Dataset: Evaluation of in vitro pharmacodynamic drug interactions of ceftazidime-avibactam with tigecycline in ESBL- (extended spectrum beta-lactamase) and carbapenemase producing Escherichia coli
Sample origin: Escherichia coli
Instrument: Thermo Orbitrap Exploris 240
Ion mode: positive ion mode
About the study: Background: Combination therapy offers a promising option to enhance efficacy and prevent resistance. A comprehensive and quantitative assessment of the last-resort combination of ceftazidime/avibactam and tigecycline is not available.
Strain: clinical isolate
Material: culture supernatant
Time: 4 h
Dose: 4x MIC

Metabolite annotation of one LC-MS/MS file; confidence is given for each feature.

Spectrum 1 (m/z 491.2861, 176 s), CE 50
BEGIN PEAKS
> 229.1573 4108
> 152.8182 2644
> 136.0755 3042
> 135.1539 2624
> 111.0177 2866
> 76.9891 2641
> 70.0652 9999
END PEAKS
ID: Ion formula C25H39N4O6+; adduct and structure open. (p = 1.00)

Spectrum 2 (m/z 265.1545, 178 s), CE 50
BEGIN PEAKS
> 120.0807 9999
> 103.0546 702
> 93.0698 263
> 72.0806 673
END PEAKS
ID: Ion formula C14H21N2O3+; adduct and structure open. Class: Carboxylic acids and derivatives. (p = 1.00)

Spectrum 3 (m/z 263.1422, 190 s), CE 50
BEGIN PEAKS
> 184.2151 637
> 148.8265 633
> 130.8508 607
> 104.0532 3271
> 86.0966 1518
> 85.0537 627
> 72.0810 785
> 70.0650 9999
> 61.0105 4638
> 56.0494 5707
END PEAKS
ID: Ion C11H23N2O3S+, likely [M+H]+ of C11H22N2O3S; structure open. Class: Carboxylic acids and derivatives. (p = 0.97).
Ranked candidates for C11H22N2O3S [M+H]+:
- methionylisoleucine, CCC(C)C(NC(=O)C(N)CCSC)C(=O)O (0.42)
- not listed (0.58)

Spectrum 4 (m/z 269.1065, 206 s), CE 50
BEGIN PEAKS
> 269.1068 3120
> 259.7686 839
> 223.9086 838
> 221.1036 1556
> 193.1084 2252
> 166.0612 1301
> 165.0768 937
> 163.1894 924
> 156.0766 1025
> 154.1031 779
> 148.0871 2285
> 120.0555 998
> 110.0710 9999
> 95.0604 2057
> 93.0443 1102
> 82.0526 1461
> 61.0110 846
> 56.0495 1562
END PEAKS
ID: Ion C11H17N4O2S+, likely [M+H]+ of C11H16N4O2S; structure open. Class: Carboxylic acids and derivatives. (p = 0.92).
Ranked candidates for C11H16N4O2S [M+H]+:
- CSCCC1NC(=O)C(Cc2cnc[nH]2)NC1=O (in silico) (0.17)
- not listed (0.83)

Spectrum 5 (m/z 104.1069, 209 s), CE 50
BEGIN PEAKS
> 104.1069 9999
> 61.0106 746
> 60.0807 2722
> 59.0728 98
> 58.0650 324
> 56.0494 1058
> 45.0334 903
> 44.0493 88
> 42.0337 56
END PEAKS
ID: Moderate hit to Choline, C[N+](C)(C)CCO; C5H14NO as [M]+. The formula is firmer than the structure. (Organic nitrogen compounds > Organonitrogen compounds)

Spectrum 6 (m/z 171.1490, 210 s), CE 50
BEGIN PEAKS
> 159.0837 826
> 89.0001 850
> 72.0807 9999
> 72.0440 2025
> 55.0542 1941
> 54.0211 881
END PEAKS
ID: Ion formula C9H19N2O+; adduct and structure open. Class: Carboxylic acids and derivatives. (p = 1.00).
Ranked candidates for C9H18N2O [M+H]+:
- CC(C)C(N)C(=O)N1CCCC1 (0.10)
- not listed (0.90)

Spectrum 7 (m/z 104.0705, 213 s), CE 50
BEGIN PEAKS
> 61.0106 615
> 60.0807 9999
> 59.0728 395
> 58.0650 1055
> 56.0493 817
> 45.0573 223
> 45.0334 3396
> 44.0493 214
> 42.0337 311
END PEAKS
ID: Ion C4H10NO2+, likely [M+H]+ of C4H9NO2; structure open. (p = 0.96).
Ranked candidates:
- 3-aminoisobutanoic acid, CC(CN)C(=O)O as [M+H]+ (0.10)
- carboxy(trimethyl)azanium, C[N+](C)(C)C(=O)O as [M]+ (0.06)
- gamma-Aminobutyric acid, NCCCC(=O)O as [M+H]+ (0.04)
- not listed (0.80)

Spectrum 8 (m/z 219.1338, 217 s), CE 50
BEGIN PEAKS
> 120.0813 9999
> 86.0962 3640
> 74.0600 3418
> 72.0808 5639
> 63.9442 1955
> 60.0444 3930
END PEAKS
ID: Ion C9H19N2O4+, likely [M+H]+ of C9H18N2O4; structure open. Class: Carboxylic acids and derivatives. (p = 0.97)

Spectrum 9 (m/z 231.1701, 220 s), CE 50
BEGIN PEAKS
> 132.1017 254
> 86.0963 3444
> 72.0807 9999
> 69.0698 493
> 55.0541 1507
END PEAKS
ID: Ion C11H23N2O3+, likely [M+H]+ of C11H22N2O3; structure open. Class: Carboxylic acids and derivatives. (p = 1.00).
Ranked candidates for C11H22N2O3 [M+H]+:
- Valylleucine, CC(C)CC(NC(=O)C(N)C(C)C)C(=O)O (0.08)
- ValylIsoleucine, CCC(C)C(NC(=O)C(N)C(C)C)C(=O)O (0.05)
- not listed (0.87)

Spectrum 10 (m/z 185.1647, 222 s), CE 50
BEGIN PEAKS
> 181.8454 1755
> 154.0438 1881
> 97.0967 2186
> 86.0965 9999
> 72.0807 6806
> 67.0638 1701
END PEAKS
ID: Ion formula C10H21N2O+; adduct and structure open. Class: Carboxylic acids and derivatives. (p = 0.98)

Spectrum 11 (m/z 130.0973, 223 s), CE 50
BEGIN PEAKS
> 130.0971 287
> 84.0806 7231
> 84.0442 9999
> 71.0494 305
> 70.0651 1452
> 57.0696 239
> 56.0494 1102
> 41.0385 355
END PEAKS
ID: Ion formula C5H12N3O+; adduct and structure open. (p = 0.98).
Ranked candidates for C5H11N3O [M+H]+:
- 4-guanidinobutanal, N=C(N)NCCCC=O (0.24)
- 2-hydroxypyrrolidine-1-carboximidamide, N=C(N)N1CCCC1O (0.04)
- not listed (0.72)

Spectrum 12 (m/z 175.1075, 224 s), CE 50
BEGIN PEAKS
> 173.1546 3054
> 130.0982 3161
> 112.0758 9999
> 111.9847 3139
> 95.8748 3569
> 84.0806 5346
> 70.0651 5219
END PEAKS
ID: Ion formula C7H15N2O3+; adduct and structure open. Class: Carboxylic acids and derivatives. (p = 0.99)

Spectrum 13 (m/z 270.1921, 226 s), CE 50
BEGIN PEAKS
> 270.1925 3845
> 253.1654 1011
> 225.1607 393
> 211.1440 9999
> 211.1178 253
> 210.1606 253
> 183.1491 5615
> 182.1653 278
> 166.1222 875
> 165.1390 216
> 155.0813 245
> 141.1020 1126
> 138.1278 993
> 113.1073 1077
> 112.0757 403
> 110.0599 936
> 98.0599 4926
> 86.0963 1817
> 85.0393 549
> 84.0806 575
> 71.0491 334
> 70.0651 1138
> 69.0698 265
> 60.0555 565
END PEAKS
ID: Ion C12H24N5O2+, likely [M+H]+ of C12H23N5O2; structure open. Class: Carboxylic acids and derivatives. (p = 0.99).
Ranked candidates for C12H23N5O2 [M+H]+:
- cyclo(L-Leu-Arg), CC(C)CC1NC(=O)C(CCCNC(=N)N)NC1=O (0.44)
- CCC(C)C1NC(=O)C(CCCNC(=N)N)NC1=O (in silico) (0.07)
- not listed (0.49)

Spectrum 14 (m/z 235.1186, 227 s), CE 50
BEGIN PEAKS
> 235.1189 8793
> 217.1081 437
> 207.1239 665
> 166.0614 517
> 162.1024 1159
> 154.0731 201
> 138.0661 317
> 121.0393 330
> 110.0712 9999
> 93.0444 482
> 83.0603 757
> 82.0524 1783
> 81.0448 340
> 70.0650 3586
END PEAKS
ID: Level 2: Cyclo(his-pro) | C11H14N4O2 | [M+H]+ | O=C1NC(Cc2cnc[nH]2)C(=O)N2CCCC12 Regioisomers cannot be ruled out by MS2. (Organic acids and derivatives > Carboxylic acids and derivatives)

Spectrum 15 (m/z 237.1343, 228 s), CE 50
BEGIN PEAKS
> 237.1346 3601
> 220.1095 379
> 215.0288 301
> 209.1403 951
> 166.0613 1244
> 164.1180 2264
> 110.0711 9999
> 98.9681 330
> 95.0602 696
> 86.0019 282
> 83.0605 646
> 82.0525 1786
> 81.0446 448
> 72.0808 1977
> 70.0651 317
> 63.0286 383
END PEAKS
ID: Ion formula C11H17N4O2+; adduct and structure open. Class: Carboxylic acids and derivatives. (p = 1.00)

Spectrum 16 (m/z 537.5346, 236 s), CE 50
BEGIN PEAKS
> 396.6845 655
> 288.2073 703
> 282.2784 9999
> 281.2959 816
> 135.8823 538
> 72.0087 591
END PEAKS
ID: Ion formula C34H69N2O2+; adduct and structure open. (p = 0.92).
Ranked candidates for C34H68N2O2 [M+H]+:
- N-[2-(hexadecanoylamino)ethyl]hexadecanamide, CCCCCCCCCCCCCCCC(=O)NCCNC(=O)CCCCCCCCCCCCCCC (0.43)
- 2-hexyl-N-[2-(2-hexyldecanoylamino)ethyl]decanamide, CCCCCCCCC(CCCCCC)C(=O)NCCNC(=O)C(CCCCCC)CCCCCCCC (0.06)
- not listed (0.51)

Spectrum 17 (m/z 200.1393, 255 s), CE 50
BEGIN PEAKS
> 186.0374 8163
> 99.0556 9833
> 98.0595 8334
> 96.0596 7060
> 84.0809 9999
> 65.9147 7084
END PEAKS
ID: Ion formula C9H18N3O2+; adduct and structure open. Another ion of the same compound would help confirm this. (p = 0.92)

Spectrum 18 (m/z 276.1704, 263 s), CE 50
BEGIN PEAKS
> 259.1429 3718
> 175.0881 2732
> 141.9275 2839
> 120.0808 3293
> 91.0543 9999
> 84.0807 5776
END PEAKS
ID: Ion C15H22N3O2+, likely [M+H]+ of C15H21N3O2; structure open. Class: Carboxylic acids and derivatives. (p = 0.92).
Ranked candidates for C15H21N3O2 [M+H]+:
- 3-(4-aminobutyl)-6-benzylpiperazine-2,5-dione, NCCCCC1NC(=O)C(Cc2ccccc2)NC1=O (0.17)
- CC(C)(N)CC1NC(=O)C(Cc2ccccc2)NC1=O (in silico) (0.05)
- not listed (0.78)

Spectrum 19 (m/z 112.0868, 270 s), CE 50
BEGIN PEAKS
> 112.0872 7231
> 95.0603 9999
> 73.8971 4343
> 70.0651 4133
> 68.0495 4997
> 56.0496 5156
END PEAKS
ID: Ion C5H10N3+, likely [M+H]+ of C5H9N3; structure open. (p = 0.84).
Ranked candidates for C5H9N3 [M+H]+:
- Histamine, NCCc1c[nH]cn1 (0.09)
- Betazole, NCCc1ccn[nH]1 (0.04)
- not listed (0.87)

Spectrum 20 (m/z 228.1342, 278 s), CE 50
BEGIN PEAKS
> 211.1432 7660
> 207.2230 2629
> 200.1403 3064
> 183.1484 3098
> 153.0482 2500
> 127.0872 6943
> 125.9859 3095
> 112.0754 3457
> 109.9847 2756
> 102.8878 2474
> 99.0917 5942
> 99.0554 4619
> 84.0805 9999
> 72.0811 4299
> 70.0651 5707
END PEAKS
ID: Ion formula C10H18N3O3+; adduct and structure open. Another ion of the same compound would help confirm this. (p = 0.97)

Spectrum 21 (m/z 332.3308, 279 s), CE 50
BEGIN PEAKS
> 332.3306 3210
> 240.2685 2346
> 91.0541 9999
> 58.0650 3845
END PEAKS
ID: Ion formula C23H42N+; adduct and structure open. Class: Benzene and substituted derivatives. (p = 1.00)

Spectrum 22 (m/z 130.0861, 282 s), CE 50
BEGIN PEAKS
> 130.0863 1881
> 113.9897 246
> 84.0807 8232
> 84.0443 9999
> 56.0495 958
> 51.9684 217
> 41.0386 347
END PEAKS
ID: Ion formula C6H12NO2+; adduct and structure open. Class: Carboxylic acids and derivatives. May be an in-source fragment. (p = 1.00)
